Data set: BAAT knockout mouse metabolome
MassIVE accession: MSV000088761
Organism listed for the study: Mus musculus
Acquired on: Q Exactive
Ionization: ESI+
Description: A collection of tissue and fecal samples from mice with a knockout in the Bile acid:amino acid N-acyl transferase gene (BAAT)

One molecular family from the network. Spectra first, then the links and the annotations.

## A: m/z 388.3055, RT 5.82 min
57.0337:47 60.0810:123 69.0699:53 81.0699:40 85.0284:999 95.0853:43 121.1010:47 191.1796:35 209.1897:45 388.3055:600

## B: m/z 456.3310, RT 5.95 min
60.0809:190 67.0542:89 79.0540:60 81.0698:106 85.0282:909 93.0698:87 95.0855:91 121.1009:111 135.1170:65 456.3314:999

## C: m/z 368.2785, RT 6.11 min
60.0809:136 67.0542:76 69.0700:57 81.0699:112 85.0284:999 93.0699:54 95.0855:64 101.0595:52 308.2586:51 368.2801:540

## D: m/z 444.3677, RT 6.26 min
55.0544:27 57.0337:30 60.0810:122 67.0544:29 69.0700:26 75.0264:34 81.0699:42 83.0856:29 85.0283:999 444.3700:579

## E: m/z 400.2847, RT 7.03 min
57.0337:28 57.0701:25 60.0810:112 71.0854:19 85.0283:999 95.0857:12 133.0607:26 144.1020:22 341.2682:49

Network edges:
A to D: +56.0622, +C4H8
C to A: +20.0270, +H4O
A to B: +68.0255, +C4H4O
E to D: +44.0830, +H12O2

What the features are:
A: Fragments are those of a acylcarnitine. Mass fits CAR 14:0;O, C21H41NO5, as [M+H]+.
D: Fragments are those of a acylcarnitine. Mass fits CAR 18:0;O, C25H49NO5, as [M+H]+.
C: Ion formula C21H38NO4+; adduct and structure open. Class: Fatty Acyls.
B: [M+H]+ of CAR 18:2;O2, C25H45NO6 (rule-based lipid annotation).
E: Ion C25H38NO3+; neutral C25H37NO3, RDBE 8; structure open.
